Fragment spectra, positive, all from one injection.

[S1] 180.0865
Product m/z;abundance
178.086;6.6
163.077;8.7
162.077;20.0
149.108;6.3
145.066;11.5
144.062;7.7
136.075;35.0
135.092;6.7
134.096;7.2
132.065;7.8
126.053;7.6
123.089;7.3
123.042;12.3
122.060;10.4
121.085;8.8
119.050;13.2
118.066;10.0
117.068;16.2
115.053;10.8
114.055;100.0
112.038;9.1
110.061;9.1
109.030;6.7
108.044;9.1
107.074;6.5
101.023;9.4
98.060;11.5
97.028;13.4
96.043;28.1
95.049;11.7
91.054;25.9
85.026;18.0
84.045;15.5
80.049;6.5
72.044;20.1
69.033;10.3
C6H14NO5+; most likely C6H13NO5 as [M+H]+. No structure assigned. (p = 0.93). Eluted at 0.3 min.
Fragment ions: 69.033: C4H5O+ | 72.044: C3H6NO+ | 80.049: C5H6N+ | 84.045: C4H6NO+ | 96.043: C5H6NO+ | 97.028: C5H5O2+ | 98.060: C5H8NO+ | 101.023: C4H5O3+ | 108.044: C6H6NO+ | 109.030: C6H5O2+ | 112.038: C5H6NO2+ | 114.055: C5H8NO2+ | 121.085: C5H13O3+ | 132.065: C5H10NO3+ | 162.077: C6H12NO4+
Chance of each structure for C6H13NO5 [M+H]+: Glucosamine, NC1C(O)OC(CO)C(O)C1O 0.17 | 2-amino-3,4,5,6-tetrahydroxyhexanal, NC(C=O)C(O)C(O)C(O)CO 0.14 | 1-amino-3,4,5,6-tetrahydroxyhexan-2-one, NCC(=O)C(O)C(O)C(O)CO 0.11 | not listed 0.58

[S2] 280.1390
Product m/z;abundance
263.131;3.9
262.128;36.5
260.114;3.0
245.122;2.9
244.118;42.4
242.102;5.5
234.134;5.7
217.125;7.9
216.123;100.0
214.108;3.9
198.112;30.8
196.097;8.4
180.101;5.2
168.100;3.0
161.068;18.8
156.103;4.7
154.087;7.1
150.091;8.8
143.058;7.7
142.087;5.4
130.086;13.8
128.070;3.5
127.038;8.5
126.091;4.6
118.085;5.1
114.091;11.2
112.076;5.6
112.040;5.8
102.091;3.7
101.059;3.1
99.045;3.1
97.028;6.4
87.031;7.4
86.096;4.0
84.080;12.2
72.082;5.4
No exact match. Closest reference: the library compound, CC(C)(C)C(N)C(=O)OCC(=O)C(O)C(O)C(O)CO ([M+H]+ 294.1547), shifted by -14.0157 (-CH2). Ion C11H22NO7+, neutral C11H21NO7. The link is tentative. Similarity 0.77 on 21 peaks. Eluted at 0.3 min.
Fragment ions: 72.082: C4H10N+ | 84.080: C5H10N+ | 86.096: C5H12N+ | 97.028: C5H5O2+ | 102.091: C5H12NO+ | 114.091: C6H12NO+ | 118.085: C5H12NO2+ | 130.086: C6H12NO2+ | 150.091: C9H12NO+ | 154.087: C8H12NO2+ | 156.103: C8H14NO2+ | 196.097: C10H14NO3+ | 198.112: C10H16NO3+ | 216.123: C10H18NO4+ | 234.134: C10H20NO5+ | 244.118: C11H18NO5+ | 262.128: C11H20NO6+

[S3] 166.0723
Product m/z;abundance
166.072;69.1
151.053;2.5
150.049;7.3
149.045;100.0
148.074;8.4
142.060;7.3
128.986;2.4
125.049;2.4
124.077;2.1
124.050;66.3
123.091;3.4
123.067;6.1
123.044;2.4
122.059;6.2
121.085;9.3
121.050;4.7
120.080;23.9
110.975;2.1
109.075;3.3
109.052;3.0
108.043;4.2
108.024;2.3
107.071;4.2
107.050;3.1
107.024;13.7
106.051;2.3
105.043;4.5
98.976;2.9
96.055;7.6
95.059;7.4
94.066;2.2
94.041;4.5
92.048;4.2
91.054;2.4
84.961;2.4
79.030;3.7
C6H8N5O+; most likely C6H7N5O as [M+H]+. No structure assigned. Class: Imidazopyrimidines. (p = 0.96). Eluted at 0.4 min.
Fragment ions: 94.041: C4H4N3+ | 95.059: C5H7N2+ | 96.055: C4H6N3+ | 107.024: C5H3N2O+ | 121.050: C5H5N4+ | 123.067: C5H7N4+ | 124.050: C5H6N3O+ | 149.045: C6H5N4O+ | 166.072: C6H8N5O+ (precursor)
Chance of each structure for C6H7N5O [M+H]+: 7-MeG, Cn1cnc2nc(N)nc(O)c21 0.14 | 9-Methylguanine, Cn1cnc2c(O)nc(N)nc21 0.05 | 1-Methylguanine, Cn1c(N)nc2nc[nH]c2c1=O 0.04 | not listed 0.77

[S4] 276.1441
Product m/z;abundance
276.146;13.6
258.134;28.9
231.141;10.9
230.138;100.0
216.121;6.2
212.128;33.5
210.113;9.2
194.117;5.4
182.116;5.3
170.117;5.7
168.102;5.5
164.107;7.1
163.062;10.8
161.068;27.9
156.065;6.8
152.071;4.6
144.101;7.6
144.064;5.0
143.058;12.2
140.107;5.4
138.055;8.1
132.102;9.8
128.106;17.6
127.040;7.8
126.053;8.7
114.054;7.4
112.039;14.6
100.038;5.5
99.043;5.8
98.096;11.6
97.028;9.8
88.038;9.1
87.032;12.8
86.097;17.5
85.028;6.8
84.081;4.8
The ion is C12H22NO6+. Class: Carboxylic acids and derivatives. (p = 1.00). Eluted at 0.4 min.
Fragment ions: 84.081: C5H10N+ | 85.028: C4H5O2+ | 86.097: C5H12N+ | 88.038: C3H6NO2+ | 97.028: C5H5O2+ | 98.096: C6H12N+ | 99.043: C5H7O2+ | 100.038: C4H6NO2+ | 112.039: C5H6NO2+ | 114.054: C5H8NO2+ | 127.040: C6H7O3+ | 128.106: C7H14NO+ | 132.102: C6H14NO2+ | 138.055: C7H8NO2+ | 140.107: C8H14NO+ | 144.064: C6H10NO3+ | 144.101: C7H14NO2+ | 156.065: C7H10NO3+ | 163.062: C6H11O5+ | 164.107: C10H14NO+ | 168.102: C9H14NO2+ | 170.117: C9H16NO2+ | 182.116: C10H16NO2+ | 194.117: C11H16NO2+ | 210.113: C11H16NO3+ | 212.128: C11H18NO3+ | 216.121: C10H18NO4+ | 230.138: C11H20NO4+ | 258.134: C12H20NO5+ | 276.146: C12H22NO6+ (precursor)

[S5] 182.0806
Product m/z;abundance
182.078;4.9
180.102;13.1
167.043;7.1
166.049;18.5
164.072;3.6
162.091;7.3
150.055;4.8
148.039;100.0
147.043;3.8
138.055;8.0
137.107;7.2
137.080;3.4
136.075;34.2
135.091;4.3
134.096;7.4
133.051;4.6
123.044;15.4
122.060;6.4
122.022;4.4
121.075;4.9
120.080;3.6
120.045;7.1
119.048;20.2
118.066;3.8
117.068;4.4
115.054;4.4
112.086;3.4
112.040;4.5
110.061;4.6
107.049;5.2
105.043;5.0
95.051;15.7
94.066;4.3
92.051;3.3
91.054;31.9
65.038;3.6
Tyrosine, NC(Cc1ccc(O)cc1)C(=O)O; C9H11NO3, [M+H]+. No standard was run. (p = 0.93). Eluted at 0.4 min.
Fragment ions: 91.054: C7H7+ benzyl/tropylium | 94.066: C6H8N+ | 107.049: C7H7O+ hydroxybenzyl | 110.061: C6H8NO+ | 112.040: C5H6NO2+ | 119.048: C8H7O+ | 120.045: C7H6NO+ | 122.022: C6H4NO2+ | 122.060: C7H8NO+ | 123.044: C7H7O2+ | 136.075: C8H10NO+ tyrosine immonium | 138.055: C7H8NO2+ | 148.039: C8H6NO2+ | 150.055: C8H8NO2+ | 166.049: C8H8NO3+
Chance of each structure for C9H11NO3 [M+H]+: Tyrosine, NC(Cc1ccc(O)cc1)C(=O)O 0.93 | not listed 0.07

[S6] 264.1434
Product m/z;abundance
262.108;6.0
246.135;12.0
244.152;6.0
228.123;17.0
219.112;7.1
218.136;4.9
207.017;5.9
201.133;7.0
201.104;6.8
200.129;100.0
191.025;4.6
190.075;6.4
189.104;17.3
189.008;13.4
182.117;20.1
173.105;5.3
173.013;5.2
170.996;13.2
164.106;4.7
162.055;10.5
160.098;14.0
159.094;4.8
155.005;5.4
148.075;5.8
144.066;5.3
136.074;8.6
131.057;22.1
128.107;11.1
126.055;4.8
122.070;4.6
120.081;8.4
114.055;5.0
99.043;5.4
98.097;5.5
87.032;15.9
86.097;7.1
C11H22NO6+; most likely C11H21NO6 as [M+H]+. No structure assigned. (p = 0.91). Eluted at 0.4 min.
Fragment ions: 86.097: C5H12N+ | 98.097: C6H12N+ | 99.043: C5H7O2+ | 114.055: C5H8NO2+ | 120.081: C8H10N+ | 126.055: C6H8NO2+ | 128.107: C7H14NO+ | 144.066: C6H10NO3+ | 148.075: C9H10NO+ | 160.098: C7H14NO3+ | 162.055: C9H8NO2+ | 164.106: C10H14NO+ | 182.117: C10H16NO2+ | 200.129: C10H18NO3+ | 228.123: C11H18NO4+ | 246.135: C11H20NO5+
Chance of each structure for C11H21NO6 [M+H]+: CC(C)CC(NCC(=O)C(O)C(O)CO)C(=O)O 0.19 | CC(C)CC(NCC1(O)OCC(O)C1O)C(=O)O (in silico) 0.16 | not listed 0.65

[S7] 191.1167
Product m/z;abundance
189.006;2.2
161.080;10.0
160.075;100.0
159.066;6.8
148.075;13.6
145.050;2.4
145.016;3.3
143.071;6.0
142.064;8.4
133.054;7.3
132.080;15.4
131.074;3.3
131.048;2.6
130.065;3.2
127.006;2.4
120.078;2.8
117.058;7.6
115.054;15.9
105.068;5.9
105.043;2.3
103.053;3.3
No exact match. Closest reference: N-Acetylserotonin, CC(=O)NCCc1c[nH]c2ccc(O)cc12 ([M+H]+ 219.1128), shifted by -27.9949 (-CO). Likely C11H14N2O, observed as [M+H]+. Treat the relationship as a lead only. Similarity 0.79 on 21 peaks. Eluted at 0.5 min.
Fragment ions: 103.053: C8H7+ | 105.068: C8H9+ | 115.054: C9H7+ | 130.065: C9H8N+ | 131.048: C9H7O+ | 132.080: C9H10N+ | 142.064: C10H8N+ | 160.075: C10H10NO+

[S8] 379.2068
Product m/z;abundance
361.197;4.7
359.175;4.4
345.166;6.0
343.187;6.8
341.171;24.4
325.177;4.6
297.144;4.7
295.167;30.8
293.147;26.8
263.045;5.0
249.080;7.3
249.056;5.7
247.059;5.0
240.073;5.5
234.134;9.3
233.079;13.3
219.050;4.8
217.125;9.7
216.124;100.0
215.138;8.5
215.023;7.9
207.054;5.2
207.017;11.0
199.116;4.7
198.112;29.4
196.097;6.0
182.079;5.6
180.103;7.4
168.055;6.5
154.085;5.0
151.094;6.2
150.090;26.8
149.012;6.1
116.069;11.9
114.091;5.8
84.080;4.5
C16H31N2O8+; most likely C16H30N2O8 as [M+H]+. No structure assigned. Class: Carboxylic acids and derivatives. (p = 0.92). Eluted at 0.6 min.
Fragment ions: 84.080: C5H10N+ | 114.091: C6H12NO+ | 116.069: C5H10NO2+ | 150.090: C9H12NO+ | 180.103: C10H14NO2+ | 196.097: C10H14NO3+ | 198.112: C10H16NO3+ | 215.138: C10H19N2O3+ | 216.124: C10H18NO4+ | 219.050: C8H11O7+ | 234.134: C10H20NO5+ | 240.073: C7H14NO8+ | 295.167: C15H23N2O4+ | 297.144: C14H21N2O5+ | 325.177: C16H25N2O5+ | 343.187: C16H27N2O6+ | 345.166: C15H25N2O7+ | 361.197: C16H29N2O7+
Chance of each structure for C16H30N2O8 [M+H]+: CC(C)C(NC(=O)C(NCC(=O)C(O)C(O)C(O)CO)C(C)C)C(=O)O (in silico) 0.10 | CC(C)C(NC(=O)C(NCC1(O)OCC(O)C(O)C1O)C(C)C)C(=O)O (in silico) 0.04 | not listed 0.86

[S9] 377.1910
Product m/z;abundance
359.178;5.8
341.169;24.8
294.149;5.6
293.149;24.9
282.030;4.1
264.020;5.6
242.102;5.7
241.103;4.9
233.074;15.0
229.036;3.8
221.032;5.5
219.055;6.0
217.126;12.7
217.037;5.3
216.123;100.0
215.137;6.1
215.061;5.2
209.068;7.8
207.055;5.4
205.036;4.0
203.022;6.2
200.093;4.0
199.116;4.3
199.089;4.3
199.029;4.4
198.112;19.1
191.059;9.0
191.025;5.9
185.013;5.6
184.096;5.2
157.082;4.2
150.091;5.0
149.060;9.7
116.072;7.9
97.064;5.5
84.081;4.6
C16H29N2O8+; most likely C16H28N2O8 as [M+H]+. No structure assigned. Class: Carboxylic acids and derivatives. (p = 0.91). Eluted at 0.7 min.
Fragment ions: 84.081: C5H10N+ | 97.064: C6H9O+ | 116.072: C5H10NO2+ | 149.060: C9H9O2+ | 150.091: C9H12NO+ | 184.096: C9H14NO3+ | 191.059: C13H7N2+ | 198.112: C10H16NO3+ | 200.093: C9H14NO4+ | 205.036: C7H9O7+ | 207.055: C13H7N2O+ | 209.068: C7H13O7+ | 215.137: C10H19N2O3+ | 216.123: C10H18NO4+ | 217.037: C8H9O7+ | 221.032: C7H9O8+ | 241.103: C7H17N2O7+ | 242.102: C11H16NO5+ | 293.149: C15H21N2O4+ | 341.169: C16H25N2O6+ | 359.178: C16H27N2O7+
Chance of each structure for C16H28N2O8 [M+H]+: CC(C)C(NCC(=O)C(O)C(O)C(O)CO)C(=O)N1CCCC1C(=O)O (in silico) 0.14 | not listed 0.86

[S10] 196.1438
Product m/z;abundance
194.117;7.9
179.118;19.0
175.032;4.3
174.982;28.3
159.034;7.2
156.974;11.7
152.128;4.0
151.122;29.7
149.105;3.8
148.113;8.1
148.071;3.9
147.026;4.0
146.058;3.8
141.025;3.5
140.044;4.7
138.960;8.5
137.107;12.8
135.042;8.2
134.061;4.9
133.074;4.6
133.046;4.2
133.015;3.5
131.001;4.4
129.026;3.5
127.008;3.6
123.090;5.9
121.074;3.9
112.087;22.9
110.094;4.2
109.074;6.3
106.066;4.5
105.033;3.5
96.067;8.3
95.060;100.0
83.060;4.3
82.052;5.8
C10H18N3O+; most likely C10H17N3O as [M+H]+. No structure assigned. (p = 0.94). Eluted at 0.7 min.
Fragment ions: 83.060: C4H7N2+ | 95.060: C5H7N2+ | 106.066: C7H8N+ | 112.087: C5H10N3+ | 133.074: C8H9N2+ | 137.107: C8H13N2+ | 151.122: C9H15N2+ | 179.118: C10H15N2O+

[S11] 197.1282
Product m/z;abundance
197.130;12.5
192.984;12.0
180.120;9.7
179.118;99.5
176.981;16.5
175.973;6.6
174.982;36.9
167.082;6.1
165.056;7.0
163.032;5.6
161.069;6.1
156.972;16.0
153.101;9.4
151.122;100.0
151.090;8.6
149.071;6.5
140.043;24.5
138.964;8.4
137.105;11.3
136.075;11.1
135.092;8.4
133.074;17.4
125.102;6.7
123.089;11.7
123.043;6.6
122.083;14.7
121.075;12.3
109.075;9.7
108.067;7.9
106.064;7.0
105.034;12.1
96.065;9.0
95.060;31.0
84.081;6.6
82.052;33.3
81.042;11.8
C10H17N2O2+; most likely C10H16N2O2 as [M+H]+. No structure assigned. (p = 0.94). Eluted at 0.9 min.
Fragment ions: 84.081: C5H10N+ | 95.060: C5H7N2+ | 105.034: C7H5O+ | 106.064: C7H8N+ | 109.075: C6H9N2+ | 121.075: C7H9N2+ | 123.043: C7H7O2+ | 135.092: C8H11N2+ | 136.075: C8H10NO+ | 149.071: C8H9N2O+ | 151.122: C9H15N2+ | 153.101: C8H13N2O+ | 167.082: C8H11N2O2+ | 179.118: C10H15N2O+ | 197.130: C10H17N2O2+ (precursor)
Chance of each structure for C10H16N2O2 [M+H]+: 7-(1H-imidazol-2-yl)heptanoic acid, O=C(O)CCCCCCc1ncc[nH]1 0.15 | 7-(1H-imidazol-5-yl)heptanoic acid, O=C(O)CCCCCCc1cnc[nH]1 0.08 | not listed 0.77

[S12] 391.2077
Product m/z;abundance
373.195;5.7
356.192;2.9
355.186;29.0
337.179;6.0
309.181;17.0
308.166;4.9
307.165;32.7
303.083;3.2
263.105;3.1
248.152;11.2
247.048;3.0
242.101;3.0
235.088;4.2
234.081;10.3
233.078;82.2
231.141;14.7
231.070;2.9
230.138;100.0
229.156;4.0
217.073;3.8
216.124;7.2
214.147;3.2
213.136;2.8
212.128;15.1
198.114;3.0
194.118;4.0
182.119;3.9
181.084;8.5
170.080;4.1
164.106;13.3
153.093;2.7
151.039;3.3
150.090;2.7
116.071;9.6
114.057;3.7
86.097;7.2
C17H31N2O8+; most likely C17H30N2O8 as [M+H]+. No structure assigned. Class: Carboxylic acids and derivatives. (p = 0.96). Eluted at 1.2 min.
Fragment ions: 86.097: C5H12N+ | 116.071: C5H10NO2+ | 164.106: C10H14NO+ | 170.080: C8H12NO3+ | 181.084: C5H13N2O5+ | 212.128: C11H18NO3+ | 216.124: C10H18NO4+ | 230.138: C11H20NO4+ | 233.078: C8H13N2O6+ | 248.152: C11H22NO5+ | 307.165: C16H23N2O4+ | 309.181: C16H25N2O4+ | 337.179: C17H25N2O5+ | 355.186: C17H27N2O6+ | 373.195: C17H29N2O7+
Chance of each structure for C17H30N2O8 [M+H]+: CC(C)CC(NCC(=O)C(O)C(O)C(O)CO)C(=O)N1CCCC1C(=O)O (in silico) 0.16 | not listed 0.84

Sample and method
Organism: Homo sapiens
MS platform: impact
Material: Urine
Method: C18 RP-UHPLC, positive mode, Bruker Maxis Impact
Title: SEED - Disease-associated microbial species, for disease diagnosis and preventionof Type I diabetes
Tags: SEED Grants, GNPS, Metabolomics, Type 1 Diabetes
